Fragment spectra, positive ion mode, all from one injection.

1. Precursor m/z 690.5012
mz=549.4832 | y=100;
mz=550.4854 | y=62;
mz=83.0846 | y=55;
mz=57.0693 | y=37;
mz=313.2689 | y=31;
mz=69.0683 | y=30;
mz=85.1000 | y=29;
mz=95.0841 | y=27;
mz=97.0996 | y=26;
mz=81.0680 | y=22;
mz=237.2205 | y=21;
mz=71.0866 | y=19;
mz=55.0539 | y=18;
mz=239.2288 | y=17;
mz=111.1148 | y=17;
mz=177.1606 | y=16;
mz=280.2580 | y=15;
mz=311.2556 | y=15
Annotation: [M+H]+ of PE 32:1, C37H72NO8P (rule-based lipid annotation). RT 2027 s.
Peak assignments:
- m/z 549.4832 C35H65O4+ loss of C2H8NO4P
- m/z 311.2556 C19H35O3+
- m/z 237.2205 C16H29O+
- m/z 97.0996 C7H13+
- m/z 95.0841 C7H11+
- m/z 85.1000 C6H13+
- m/z 83.0846 C6H11+
- m/z 69.0683 C5H9+
- m/z 57.0693 C4H9+
- m/z 55.0539 C4H7+

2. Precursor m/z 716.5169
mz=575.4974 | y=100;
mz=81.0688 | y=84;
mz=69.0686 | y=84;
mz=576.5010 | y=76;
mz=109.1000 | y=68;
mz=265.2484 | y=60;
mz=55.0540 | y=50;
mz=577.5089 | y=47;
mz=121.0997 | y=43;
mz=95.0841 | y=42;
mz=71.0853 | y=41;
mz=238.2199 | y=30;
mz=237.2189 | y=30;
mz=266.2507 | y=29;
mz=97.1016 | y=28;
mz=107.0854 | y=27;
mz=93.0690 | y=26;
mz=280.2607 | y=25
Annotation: Level 3: PE 34:2 | C39H74NO8P | [M+H]+. RT 2105 s.
Peak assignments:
- m/z 575.4974 C37H67O4+ loss of C2H8NO4P
- m/z 280.2607 C18H34NO+
- m/z 237.2189 C16H29O+
- m/z 121.0997 C9H13+
- m/z 109.1000 C8H13+
- m/z 107.0854 C8H11+
- m/z 95.0841 C7H11+
- m/z 93.0690 C7H9+
- m/z 81.0688 C6H9+
- m/z 71.0853 C5H11+
- m/z 69.0686 C5H9+
- m/z 55.0540 C4H7+

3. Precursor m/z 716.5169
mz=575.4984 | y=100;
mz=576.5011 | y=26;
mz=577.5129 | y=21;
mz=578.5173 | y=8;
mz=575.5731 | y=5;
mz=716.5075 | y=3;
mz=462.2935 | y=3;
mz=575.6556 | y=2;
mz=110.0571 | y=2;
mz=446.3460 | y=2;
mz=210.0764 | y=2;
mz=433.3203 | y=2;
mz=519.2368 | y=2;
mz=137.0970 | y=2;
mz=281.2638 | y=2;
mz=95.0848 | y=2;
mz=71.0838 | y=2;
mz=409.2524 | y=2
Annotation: [M+H]+ of PE 34:2, C39H74NO8P (rule-based lipid annotation). RT 1963 s.
Peak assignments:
- m/z 577.5129 C37H69O4+ loss of C2H6NO4P
- m/z 575.4984 C37H67O4+ loss of C2H8NO4P

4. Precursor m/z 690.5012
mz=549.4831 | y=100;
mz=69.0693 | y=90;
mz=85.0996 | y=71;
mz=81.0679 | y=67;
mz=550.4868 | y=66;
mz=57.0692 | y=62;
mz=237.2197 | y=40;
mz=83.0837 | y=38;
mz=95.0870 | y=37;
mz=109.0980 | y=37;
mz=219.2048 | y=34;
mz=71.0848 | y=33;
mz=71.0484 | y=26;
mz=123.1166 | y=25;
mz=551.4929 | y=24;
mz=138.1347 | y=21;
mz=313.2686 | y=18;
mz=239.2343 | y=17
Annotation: Level 3: PE 32:1 | C37H72NO8P | [M+H]+. RT 2066 s.
Peak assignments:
- m/z 549.4831 C35H65O4+ loss of C2H8NO4P
- m/z 239.2343 C16H31O+
- m/z 237.2197 C16H29O+
- m/z 123.1166 C9H15+
- m/z 85.0996 C6H13+
- m/z 71.0848 C5H11+
- m/z 71.0484 C4H7O+
- m/z 69.0693 C5H9+
- m/z 57.0692 C4H9+

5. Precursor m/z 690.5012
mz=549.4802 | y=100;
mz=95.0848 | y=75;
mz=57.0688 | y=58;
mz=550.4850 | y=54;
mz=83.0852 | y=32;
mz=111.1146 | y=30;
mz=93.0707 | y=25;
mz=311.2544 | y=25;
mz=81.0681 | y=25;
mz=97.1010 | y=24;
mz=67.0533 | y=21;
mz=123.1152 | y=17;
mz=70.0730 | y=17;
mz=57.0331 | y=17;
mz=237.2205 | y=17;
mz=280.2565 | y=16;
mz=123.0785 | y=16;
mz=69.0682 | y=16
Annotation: Fragments are those of a phosphatidylethanolamine. Mass fits PE 32:1, C37H72NO8P, as [M+H]+. RT 2112 s.
Peak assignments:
- m/z 549.4802 C35H65O4+ loss of C2H8NO4P
- m/z 311.2544 C19H35O3+
- m/z 237.2205 C16H29O+
- m/z 123.1152 C9H15+
- m/z 123.0785 C8H11O+
- m/z 97.1010 C7H13+
- m/z 95.0848 C7H11+
- m/z 83.0852 C6H11+
- m/z 67.0533 C5H7+
- m/z 57.0688 C4H9+
- m/z 57.0331 C3H5O+

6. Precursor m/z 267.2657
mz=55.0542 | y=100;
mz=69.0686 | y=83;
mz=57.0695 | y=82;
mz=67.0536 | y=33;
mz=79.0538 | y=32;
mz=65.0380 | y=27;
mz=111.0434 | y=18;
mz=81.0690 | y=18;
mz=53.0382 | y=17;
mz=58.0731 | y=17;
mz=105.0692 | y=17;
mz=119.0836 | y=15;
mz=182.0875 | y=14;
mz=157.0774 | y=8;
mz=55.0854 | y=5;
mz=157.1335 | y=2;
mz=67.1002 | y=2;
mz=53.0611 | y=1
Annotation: Composition C18H35O+; not identified further. Estimated probability 1.00. RT 2077 s.
Peak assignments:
- m/z 81.0690 C6H9+ loss of C12H26O
- m/z 79.0538 C6H7+ loss of C12H28O
- m/z 69.0686 C5H9+ loss of C13H26O
- m/z 67.0536 C5H7+
- m/z 65.0380 C5H5+
- m/z 57.0695 C4H9+
- m/z 55.0542 C4H7+
- m/z 53.0382 C4H5+

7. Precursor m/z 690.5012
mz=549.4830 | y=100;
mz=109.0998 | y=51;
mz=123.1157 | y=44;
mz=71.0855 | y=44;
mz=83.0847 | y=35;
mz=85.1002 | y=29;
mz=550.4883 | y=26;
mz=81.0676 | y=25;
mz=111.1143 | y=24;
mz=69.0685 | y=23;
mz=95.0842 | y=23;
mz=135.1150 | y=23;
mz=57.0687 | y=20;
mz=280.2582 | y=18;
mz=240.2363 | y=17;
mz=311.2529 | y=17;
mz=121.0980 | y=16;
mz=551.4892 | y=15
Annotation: phosphatidylethanolamine; PE 32:1; C37H72NO8P; [M+H]+. RT 2030 s.
Peak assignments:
- m/z 549.4830 C35H65O4+ loss of C2H8NO4P
- m/z 135.1150 C10H15+
- m/z 123.1157 C9H15+
- m/z 109.0998 C8H13+
- m/z 95.0842 C7H11+
- m/z 85.1002 C6H13+
- m/z 83.0847 C6H11+
- m/z 71.0855 C5H11+
- m/z 69.0685 C5H9+
- m/z 57.0687 C4H9+

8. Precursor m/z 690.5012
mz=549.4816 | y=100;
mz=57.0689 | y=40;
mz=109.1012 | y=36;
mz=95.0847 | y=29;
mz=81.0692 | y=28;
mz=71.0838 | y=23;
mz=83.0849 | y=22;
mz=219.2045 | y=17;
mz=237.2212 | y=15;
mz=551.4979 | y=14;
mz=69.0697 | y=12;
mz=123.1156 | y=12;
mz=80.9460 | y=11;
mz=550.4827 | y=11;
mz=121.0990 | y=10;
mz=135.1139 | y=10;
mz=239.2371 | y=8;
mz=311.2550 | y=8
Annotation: Fragments are those of a phosphatidylethanolamine. Mass fits PE 32:1, C37H72NO8P, as [M+H]+. RT 1966 s.
Peak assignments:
- m/z 551.4979 C35H67O4+ loss of C2H6NO4P
- m/z 549.4816 C35H65O4+ loss of C2H8NO4P
- m/z 311.2550 C19H35O3+
- m/z 123.1156 C9H15+
- m/z 109.1012 C8H13+
- m/z 95.0847 C7H11+
- m/z 83.0849 C6H11+
- m/z 81.0692 C6H9+
- m/z 69.0697 C5H9+
- m/z 57.0689 C4H9+

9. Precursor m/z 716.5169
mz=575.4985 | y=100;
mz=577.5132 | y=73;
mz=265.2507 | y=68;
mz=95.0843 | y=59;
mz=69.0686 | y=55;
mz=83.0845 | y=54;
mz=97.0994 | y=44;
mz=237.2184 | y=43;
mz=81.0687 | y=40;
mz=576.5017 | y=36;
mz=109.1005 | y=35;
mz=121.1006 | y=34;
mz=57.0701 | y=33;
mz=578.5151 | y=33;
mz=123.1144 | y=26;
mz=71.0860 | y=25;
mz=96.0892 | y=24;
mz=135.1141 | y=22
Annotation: phosphatidylethanolamine; PE 34:2; C39H74NO8P; [M+H]+. RT 1959 s.
Peak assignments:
- m/z 577.5132 C37H69O4+ loss of C2H6NO4P
- m/z 575.4985 C37H67O4+ loss of C2H8NO4P
- m/z 265.2507 C18H33O+
- m/z 237.2184 C16H29O+
- m/z 121.1006 C9H13+
- m/z 109.1005 C8H13+
- m/z 97.0994 C7H13+
- m/z 95.0843 C7H11+
- m/z 83.0845 C6H11+
- m/z 81.0687 C6H9+
- m/z 71.0860 C5H11+
- m/z 69.0686 C5H9+
- m/z 57.0701 C4H9+

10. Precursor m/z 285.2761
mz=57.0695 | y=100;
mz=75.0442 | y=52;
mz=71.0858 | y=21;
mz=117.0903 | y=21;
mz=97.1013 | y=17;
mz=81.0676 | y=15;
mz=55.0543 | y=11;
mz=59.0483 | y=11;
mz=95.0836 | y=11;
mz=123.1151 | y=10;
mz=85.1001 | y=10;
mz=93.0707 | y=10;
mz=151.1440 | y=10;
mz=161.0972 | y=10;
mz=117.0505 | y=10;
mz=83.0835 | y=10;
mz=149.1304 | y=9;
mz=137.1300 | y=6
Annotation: C18H37O2+; most likely C18H36O2 as [M+H]+. No structure assigned. Class: Fatty Acyls. Estimated probability 0.96. RT 2073 s.
Peak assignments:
- m/z 149.1304 C11H17+ loss of C7H20O2
- m/z 123.1151 C9H15+ loss of C9H22O2
- m/z 117.0903 C6H13O2+ loss of C12H24
- m/z 97.1013 C7H13+ loss of C11H24O2
- m/z 85.1001 C6H13+
- m/z 75.0442 C3H7O2+
- m/z 71.0858 C5H11+
- m/z 59.0483 C3H7O+
- m/z 57.0695 C4H9+
- m/z 55.0543 C4H7+
Chance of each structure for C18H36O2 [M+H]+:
- dodecyl 2,3-dimethylbutanoate, CCCCCCCCCCCCOC(=O)C(C)C(C)C, p=50%
- stearic acid, CCCCCCCCCCCCCCCCCC(=O)O, p=11%
- other, p=39%

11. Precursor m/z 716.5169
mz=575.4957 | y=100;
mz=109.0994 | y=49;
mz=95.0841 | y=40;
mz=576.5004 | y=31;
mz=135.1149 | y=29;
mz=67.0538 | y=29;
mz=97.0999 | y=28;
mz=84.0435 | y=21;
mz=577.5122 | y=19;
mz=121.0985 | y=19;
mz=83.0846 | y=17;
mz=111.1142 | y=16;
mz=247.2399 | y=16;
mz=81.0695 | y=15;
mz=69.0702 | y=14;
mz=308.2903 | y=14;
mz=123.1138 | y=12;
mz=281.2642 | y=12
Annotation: Lipid: PE 34:2 (C39H74NO8P, [M+H]+). RT 2095 s.
Peak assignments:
- m/z 577.5122 C37H69O4+ loss of C2H6NO4P
- m/z 575.4957 C37H67O4+ loss of C2H8NO4P
- m/z 308.2903 C20H38NO+
- m/z 247.2399 C18H31+
- m/z 135.1149 C10H15+
- m/z 109.0994 C8H13+
- m/z 97.0999 C7H13+
- m/z 95.0841 C7H11+
- m/z 84.0435 C4H6NO+
- m/z 83.0846 C6H11+
- m/z 81.0695 C6H9+
- m/z 69.0702 C5H9+
- m/z 67.0538 C5H7+

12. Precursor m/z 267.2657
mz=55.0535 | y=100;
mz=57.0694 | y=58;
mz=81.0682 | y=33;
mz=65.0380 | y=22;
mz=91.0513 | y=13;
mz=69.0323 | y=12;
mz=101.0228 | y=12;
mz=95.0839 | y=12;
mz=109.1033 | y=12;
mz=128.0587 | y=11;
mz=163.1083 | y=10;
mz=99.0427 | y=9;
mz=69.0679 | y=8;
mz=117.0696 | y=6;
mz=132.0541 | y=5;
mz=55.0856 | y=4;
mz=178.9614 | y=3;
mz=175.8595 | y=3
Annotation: Composition C18H35O+; not identified further. Estimated probability 0.99. RT 2096 s.
Peak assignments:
- m/z 95.0839 C7H11+ loss of C11H24O
- m/z 81.0682 C6H9+ loss of C12H26O
- m/z 69.0323 C4H5O+ loss of C14H30
- m/z 65.0380 C5H5+
- m/z 57.0694 C4H9+
- m/z 55.0535 C4H7+
Chance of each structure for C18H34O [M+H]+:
- octadecenal, CCCCCCCCC=CCCCCCCCC=O, p=6%
- other, p=94%

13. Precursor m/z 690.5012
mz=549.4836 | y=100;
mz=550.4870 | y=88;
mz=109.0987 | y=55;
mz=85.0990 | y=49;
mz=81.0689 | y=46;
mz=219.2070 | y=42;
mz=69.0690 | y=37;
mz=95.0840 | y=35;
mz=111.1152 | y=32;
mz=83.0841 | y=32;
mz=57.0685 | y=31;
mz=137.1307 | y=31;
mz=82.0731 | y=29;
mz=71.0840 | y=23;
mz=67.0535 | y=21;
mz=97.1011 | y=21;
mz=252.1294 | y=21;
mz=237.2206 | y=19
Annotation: PE 32:1, C37H72NO8P, [M+H]+; phosphatidylethanolamine by its class-specific fragments. RT 1977 s.
Peak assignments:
- m/z 549.4836 C35H65O4+ loss of C2H8NO4P
- m/z 237.2206 C16H29O+
- m/z 137.1307 C10H17+
- m/z 111.1152 C8H15+
- m/z 97.1011 C7H13+
- m/z 95.0840 C7H11+
- m/z 83.0841 C6H11+
- m/z 81.0689 C6H9+
- m/z 71.0840 C5H11+
- m/z 69.0690 C5H9+
- m/z 67.0535 C5H7+
- m/z 57.0685 C4H9+

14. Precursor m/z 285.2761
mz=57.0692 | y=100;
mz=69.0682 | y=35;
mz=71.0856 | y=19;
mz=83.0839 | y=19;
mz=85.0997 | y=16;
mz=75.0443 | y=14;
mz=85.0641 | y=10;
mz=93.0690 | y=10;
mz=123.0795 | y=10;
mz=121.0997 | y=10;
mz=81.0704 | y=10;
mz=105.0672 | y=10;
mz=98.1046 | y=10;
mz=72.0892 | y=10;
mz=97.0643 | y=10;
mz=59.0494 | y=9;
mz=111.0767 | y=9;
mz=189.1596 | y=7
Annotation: C18H37O2+; most likely C18H36O2 as [M+H]+. No structure assigned. Estimated probability 0.96. RT 2082 s.
Peak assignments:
- m/z 121.0997 C9H13+ loss of C9H24O2
- m/z 97.0643 C6H9O+ loss of C12H28O
- m/z 93.0690 C7H9+ loss of C11H28O2
- m/z 85.0997 C6H13+
- m/z 85.0641 C5H9O+
- m/z 83.0839 C6H11+
- m/z 75.0443 C3H7O2+
- m/z 71.0856 C5H11+
- m/z 69.0682 C5H9+
- m/z 59.0494 C3H7O+
- m/z 57.0692 C4H9+
Chance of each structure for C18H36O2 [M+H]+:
- stearic acid, CCCCCCCCCCCCCCCCCC(=O)O, p=45%
- 2,5-dimethylhexadecanoic acid, CCCCCCCCCCCC(C)CCC(C)C(=O)O, p=3%
- methyl 2,6,10-trimethyltetradecanoate, CCCCC(C)CCCC(C)CCCC(C)C(=O)OC, p=3%
- other, p=49%

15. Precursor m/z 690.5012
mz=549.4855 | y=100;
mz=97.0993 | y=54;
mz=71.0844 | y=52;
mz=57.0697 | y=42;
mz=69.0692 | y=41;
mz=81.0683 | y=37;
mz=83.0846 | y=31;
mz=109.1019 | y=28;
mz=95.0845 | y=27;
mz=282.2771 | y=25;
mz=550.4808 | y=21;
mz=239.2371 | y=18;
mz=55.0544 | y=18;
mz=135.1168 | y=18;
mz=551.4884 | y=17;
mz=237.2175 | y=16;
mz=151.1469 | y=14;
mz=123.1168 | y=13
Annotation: PE 32:1, C37H72NO8P, [M+H]+; phosphatidylethanolamine by its class-specific fragments. RT 2013 s.
Peak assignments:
- m/z 550.4808 C34H64NO4+ loss of C3H9O4P
- m/z 549.4855 C35H65O4+ loss of C2H8NO4P
- m/z 282.2771 C18H36NO+
- m/z 151.1469 C11H19+
- m/z 123.1168 C9H15+
- m/z 97.0993 C7H13+
- m/z 95.0845 C7H11+
- m/z 83.0846 C6H11+
- m/z 81.0683 C6H9+
- m/z 71.0844 C5H11+
- m/z 69.0692 C5H9+
- m/z 57.0697 C4H9+
- m/z 55.0544 C4H7+

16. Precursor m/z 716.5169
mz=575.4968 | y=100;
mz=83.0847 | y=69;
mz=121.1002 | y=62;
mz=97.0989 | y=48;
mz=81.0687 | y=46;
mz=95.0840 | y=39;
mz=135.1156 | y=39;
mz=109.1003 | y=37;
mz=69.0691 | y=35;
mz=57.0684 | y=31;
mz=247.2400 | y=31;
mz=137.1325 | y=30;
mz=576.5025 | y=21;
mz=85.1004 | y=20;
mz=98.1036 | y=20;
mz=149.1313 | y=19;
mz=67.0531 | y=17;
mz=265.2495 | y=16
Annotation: Level 3: PE 34:2 | C39H74NO8P | [M+H]+. RT 2077 s.
Peak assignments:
- m/z 575.4968 C37H67O4+ loss of C2H8NO4P
- m/z 265.2495 C18H33O+
- m/z 247.2400 C18H31+
- m/z 149.1313 C11H17+
- m/z 135.1156 C10H15+
- m/z 121.1002 C9H13+
- m/z 109.1003 C8H13+
- m/z 95.0840 C7H11+
- m/z 85.1004 C6H13+
- m/z 83.0847 C6H11+
- m/z 81.0687 C6H9+
- m/z 69.0691 C5H9+
- m/z 67.0531 C5H7+
- m/z 57.0684 C4H9+

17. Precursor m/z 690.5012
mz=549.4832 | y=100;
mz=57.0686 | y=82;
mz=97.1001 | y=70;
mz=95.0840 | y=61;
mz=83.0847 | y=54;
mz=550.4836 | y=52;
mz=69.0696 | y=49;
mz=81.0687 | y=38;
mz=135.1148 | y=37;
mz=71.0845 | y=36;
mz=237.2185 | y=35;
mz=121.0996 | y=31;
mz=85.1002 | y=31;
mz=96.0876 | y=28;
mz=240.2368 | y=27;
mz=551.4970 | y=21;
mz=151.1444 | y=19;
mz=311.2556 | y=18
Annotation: [M+H]+ of PE 32:1, C37H72NO8P (rule-based lipid annotation). RT 2003 s.
Peak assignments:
- m/z 551.4970 C35H67O4+ loss of C2H6NO4P
- m/z 549.4832 C35H65O4+ loss of C2H8NO4P
- m/z 311.2556 C19H35O3+
- m/z 237.2185 C16H29O+
- m/z 135.1148 C10H15+
- m/z 121.0996 C9H13+
- m/z 97.1001 C7H13+
- m/z 95.0840 C7H11+
- m/z 85.1002 C6H13+
- m/z 83.0847 C6H11+
- m/z 81.0687 C6H9+
- m/z 71.0845 C5H11+
- m/z 69.0696 C5H9+
- m/z 57.0686 C4H9+

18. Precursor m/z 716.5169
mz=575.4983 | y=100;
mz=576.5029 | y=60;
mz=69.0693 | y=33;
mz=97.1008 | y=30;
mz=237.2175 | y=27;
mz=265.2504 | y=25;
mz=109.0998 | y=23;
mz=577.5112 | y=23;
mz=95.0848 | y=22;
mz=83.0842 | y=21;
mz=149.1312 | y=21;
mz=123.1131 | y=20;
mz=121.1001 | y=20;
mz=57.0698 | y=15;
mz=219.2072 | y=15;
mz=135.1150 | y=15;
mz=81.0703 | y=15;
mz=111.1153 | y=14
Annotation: Level 3: PE 34:2 | C39H74NO8P | [M+H]+. RT 2086 s.
Peak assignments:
- m/z 577.5112 C37H69O4+ loss of C2H6NO4P
- m/z 576.5029 C33H71NO4P+ loss of C6H4O4
- m/z 575.4983 C37H67O4+ loss of C2H8NO4P
- m/z 265.2504 C18H33O+
- m/z 149.1312 C11H17+
- m/z 135.1150 C10H15+
- m/z 121.1001 C9H13+
- m/z 111.1153 C8H15+
- m/z 109.0998 C8H13+
- m/z 97.1008 C7H13+
- m/z 95.0848 C7H11+
- m/z 83.0842 C6H11+
- m/z 69.0693 C5H9+
- m/z 57.0698 C4H9+

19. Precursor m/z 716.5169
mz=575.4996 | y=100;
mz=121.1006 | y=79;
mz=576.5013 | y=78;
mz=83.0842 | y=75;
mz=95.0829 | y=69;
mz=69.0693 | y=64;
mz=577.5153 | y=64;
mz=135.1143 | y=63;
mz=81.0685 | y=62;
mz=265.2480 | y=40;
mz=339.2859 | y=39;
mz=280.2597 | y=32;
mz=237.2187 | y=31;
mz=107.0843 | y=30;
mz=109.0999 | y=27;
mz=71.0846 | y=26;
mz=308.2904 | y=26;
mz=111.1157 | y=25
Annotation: Fragments are those of a phosphatidylethanolamine. Mass fits PE 34:2, C39H74NO8P, as [M+H]+. RT 1963 s.
Peak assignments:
- m/z 577.5153 C37H69O4+ loss of C2H6NO4P
- m/z 575.4996 C37H67O4+ loss of C2H8NO4P
- m/z 339.2859 C21H39O3+
- m/z 308.2904 C20H38NO+
- m/z 280.2597 C18H34NO+
- m/z 237.2187 C16H29O+
- m/z 121.1006 C9H13+
- m/z 111.1157 C8H15+
- m/z 109.0999 C8H13+
- m/z 107.0843 C8H11+
- m/z 83.0842 C6H11+
- m/z 81.0685 C6H9+
- m/z 71.0846 C5H11+
- m/z 69.0693 C5H9+

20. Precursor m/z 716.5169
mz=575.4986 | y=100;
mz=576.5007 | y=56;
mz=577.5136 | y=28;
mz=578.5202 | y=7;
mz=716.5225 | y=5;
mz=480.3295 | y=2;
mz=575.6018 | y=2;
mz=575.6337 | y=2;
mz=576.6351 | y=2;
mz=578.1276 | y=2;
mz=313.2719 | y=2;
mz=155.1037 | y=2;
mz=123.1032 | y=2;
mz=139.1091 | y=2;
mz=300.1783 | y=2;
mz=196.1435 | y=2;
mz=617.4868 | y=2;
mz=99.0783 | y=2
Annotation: [M+H]+ of PE 34:2, C39H74NO8P (rule-based lipid annotation). RT 2067 s.
Peak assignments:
- m/z 716.5225 precursor
- m/z 577.5136 C37H69O4+ loss of C2H6NO4P
- m/z 575.4986 C37H67O4+ loss of C2H8NO4P

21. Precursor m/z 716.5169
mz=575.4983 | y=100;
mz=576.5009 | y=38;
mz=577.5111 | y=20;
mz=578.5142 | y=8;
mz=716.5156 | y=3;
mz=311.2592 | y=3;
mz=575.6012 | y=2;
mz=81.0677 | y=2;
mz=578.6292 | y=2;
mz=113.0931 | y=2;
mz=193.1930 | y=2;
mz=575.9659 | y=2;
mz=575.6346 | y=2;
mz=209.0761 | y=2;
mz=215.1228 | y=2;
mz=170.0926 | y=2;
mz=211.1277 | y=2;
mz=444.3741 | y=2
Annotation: Lipid: PE 34:2 (C39H74NO8P, [M+H]+). RT 2086 s.
Peak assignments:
- m/z 716.5156 precursor
- m/z 577.5111 C37H69O4+ loss of C2H6NO4P
- m/z 575.4983 C37H67O4+ loss of C2H8NO4P

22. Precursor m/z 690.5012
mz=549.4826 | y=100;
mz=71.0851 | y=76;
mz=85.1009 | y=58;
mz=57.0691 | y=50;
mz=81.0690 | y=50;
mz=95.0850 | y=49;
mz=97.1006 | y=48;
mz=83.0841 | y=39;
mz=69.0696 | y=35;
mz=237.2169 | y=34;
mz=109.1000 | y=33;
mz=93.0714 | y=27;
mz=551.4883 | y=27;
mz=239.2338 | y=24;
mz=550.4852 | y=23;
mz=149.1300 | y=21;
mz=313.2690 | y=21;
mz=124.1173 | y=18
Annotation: Fragments are those of a phosphatidylethanolamine. Mass fits PE 32:1, C37H72NO8P, as [M+H]+. Sum composition; the individual chains are not resolved. RT 2010 s.
Peak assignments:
- m/z 549.4826 C35H65O4+ loss of C2H8NO4P
- m/z 313.2690 C19H37O3+
- m/z 239.2338 C16H31O+
- m/z 109.1000 C8H13+
- m/z 97.1006 C7H13+
- m/z 95.0850 C7H11+
- m/z 85.1009 C6H13+
- m/z 83.0841 C6H11+
- m/z 81.0690 C6H9+
- m/z 71.0851 C5H11+
- m/z 69.0696 C5H9+
- m/z 57.0691 C4H9+

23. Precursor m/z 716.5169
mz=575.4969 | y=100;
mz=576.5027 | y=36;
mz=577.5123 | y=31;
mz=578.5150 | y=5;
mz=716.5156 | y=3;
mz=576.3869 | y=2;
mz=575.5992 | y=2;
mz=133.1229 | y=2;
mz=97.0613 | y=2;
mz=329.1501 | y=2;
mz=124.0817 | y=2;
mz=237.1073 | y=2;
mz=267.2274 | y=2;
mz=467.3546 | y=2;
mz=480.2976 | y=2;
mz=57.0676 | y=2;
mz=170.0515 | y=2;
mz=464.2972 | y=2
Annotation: Level 3: PE 34:2 | C39H74NO8P | [M+H]+. RT 1958 s.
Peak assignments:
- m/z 716.5156 precursor
- m/z 577.5123 C37H69O4+ loss of C2H6NO4P
- m/z 575.4969 C37H67O4+ loss of C2H8NO4P

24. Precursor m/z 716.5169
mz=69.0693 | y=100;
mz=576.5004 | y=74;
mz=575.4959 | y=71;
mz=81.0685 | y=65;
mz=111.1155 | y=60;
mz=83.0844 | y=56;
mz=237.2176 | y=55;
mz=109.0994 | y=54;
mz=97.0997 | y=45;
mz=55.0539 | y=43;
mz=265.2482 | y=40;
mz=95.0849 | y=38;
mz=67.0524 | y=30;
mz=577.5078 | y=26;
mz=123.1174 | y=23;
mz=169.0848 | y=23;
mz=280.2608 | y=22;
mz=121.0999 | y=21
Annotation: phosphatidylethanolamine; PE 34:2; C39H74NO8P; [M+H]+. RT 2008 s.
Peak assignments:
- m/z 575.4959 C37H67O4+ loss of C2H8NO4P
- m/z 280.2608 C18H34NO+
- m/z 169.0848 C9H13O3+
- m/z 121.0999 C9H13+
- m/z 111.1155 C8H15+
- m/z 109.0994 C8H13+
- m/z 97.0997 C7H13+
- m/z 95.0849 C7H11+
- m/z 83.0844 C6H11+
- m/z 81.0685 C6H9+
- m/z 69.0693 C5H9+
- m/z 55.0539 C4H7+

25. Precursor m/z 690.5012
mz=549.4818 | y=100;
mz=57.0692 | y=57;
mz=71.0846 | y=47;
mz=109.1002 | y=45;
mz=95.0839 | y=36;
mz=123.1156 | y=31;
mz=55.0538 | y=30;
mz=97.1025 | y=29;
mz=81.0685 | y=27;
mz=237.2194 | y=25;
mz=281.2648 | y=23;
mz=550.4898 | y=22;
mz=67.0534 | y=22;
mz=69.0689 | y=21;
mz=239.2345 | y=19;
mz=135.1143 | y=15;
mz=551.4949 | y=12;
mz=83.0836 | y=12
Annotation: [M+H]+ of PE 32:1, C37H72NO8P (rule-based lipid annotation). RT 2085 s.
Peak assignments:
- m/z 550.4898 C31H69NO4P+ loss of C6H4O4
- m/z 549.4818 C35H65O4+ loss of C2H8NO4P
- m/z 239.2345 C16H31O+
- m/z 237.2194 C16H29O+
- m/z 123.1156 C9H15+
- m/z 109.1002 C8H13+
- m/z 95.0839 C7H11+
- m/z 81.0685 C6H9+
- m/z 71.0846 C5H11+
- m/z 69.0689 C5H9+
- m/z 67.0534 C5H7+
- m/z 57.0692 C4H9+
- m/z 55.0538 C4H7+

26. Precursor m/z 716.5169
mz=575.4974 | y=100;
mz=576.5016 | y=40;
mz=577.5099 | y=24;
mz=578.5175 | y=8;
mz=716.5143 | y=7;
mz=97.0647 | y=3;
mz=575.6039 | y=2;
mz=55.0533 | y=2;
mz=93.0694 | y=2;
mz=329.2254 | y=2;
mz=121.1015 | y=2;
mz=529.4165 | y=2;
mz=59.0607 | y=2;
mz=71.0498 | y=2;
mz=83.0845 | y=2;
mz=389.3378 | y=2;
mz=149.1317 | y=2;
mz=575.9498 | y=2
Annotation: Level 3: PE 34:2 | C39H74NO8P | [M+H]+. RT 2076 s.
Peak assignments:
- m/z 716.5143 precursor
- m/z 575.4974 C37H67O4+ loss of C2H8NO4P

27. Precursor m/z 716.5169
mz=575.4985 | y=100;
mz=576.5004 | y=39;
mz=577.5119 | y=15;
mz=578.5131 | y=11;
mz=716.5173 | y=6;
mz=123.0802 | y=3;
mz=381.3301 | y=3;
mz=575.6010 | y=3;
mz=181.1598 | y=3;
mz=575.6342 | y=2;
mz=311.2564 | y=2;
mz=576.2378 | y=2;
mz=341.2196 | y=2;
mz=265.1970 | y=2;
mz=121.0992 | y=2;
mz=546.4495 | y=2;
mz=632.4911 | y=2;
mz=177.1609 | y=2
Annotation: [M+H]+ of PE 34:2, C39H74NO8P (rule-based lipid annotation). RT 2105 s.
Peak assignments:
- m/z 716.5173 precursor
- m/z 577.5119 C37H69O4+ loss of C2H6NO4P
- m/z 575.4985 C37H67O4+ loss of C2H8NO4P

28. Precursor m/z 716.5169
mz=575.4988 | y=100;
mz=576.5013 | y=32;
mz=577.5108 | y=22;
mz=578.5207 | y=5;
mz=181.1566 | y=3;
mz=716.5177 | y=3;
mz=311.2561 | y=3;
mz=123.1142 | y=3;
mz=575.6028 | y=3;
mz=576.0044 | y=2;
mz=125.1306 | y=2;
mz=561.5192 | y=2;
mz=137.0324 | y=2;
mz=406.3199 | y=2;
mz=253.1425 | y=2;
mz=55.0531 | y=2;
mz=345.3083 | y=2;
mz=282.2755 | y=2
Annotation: [M+H]+ of PE 34:2, C39H74NO8P (rule-based lipid annotation). Only the total of carbons and double bonds is known. RT 2095 s.
Peak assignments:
- m/z 716.5177 precursor
- m/z 577.5108 C37H69O4+ loss of C2H6NO4P
- m/z 575.4988 C37H67O4+ loss of C2H8NO4P

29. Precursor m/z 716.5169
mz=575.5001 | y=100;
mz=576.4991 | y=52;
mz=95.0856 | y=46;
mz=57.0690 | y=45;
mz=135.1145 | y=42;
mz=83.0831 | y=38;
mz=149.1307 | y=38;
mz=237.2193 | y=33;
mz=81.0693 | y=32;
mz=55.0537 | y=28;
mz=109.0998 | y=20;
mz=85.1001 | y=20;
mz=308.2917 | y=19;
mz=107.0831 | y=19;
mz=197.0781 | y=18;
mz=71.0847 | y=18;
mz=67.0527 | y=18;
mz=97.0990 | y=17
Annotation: [M+H]+ of PE 34:2, C39H74NO8P (rule-based lipid annotation). RT 2067 s.
Peak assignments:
- m/z 575.5001 C37H67O4+ loss of C2H8NO4P
- m/z 308.2917 C20H38NO+
- m/z 237.2193 C16H29O+
- m/z 197.0781 C10H13O4+
- m/z 149.1307 C11H17+
- m/z 109.0998 C8H13+
- m/z 95.0856 C7H11+
- m/z 85.1001 C6H13+
- m/z 81.0693 C6H9+
- m/z 71.0847 C5H11+
- m/z 67.0527 C5H7+
- m/z 57.0690 C4H9+
- m/z 55.0537 C4H7+

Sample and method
Instrument: 6520 Quadrupole Time-of-Flight LC/MS
Study design: Brachypodium distachyon was grown semihydroponically with or without Pseudomonas fluorescens SBW25 and with or without iron in the watering solution. The growth solution (exometabolome) was analysed to see how iron deprivation and the bacterium change exuded metabolites such as phytosiderophores.
Run type: blank
Data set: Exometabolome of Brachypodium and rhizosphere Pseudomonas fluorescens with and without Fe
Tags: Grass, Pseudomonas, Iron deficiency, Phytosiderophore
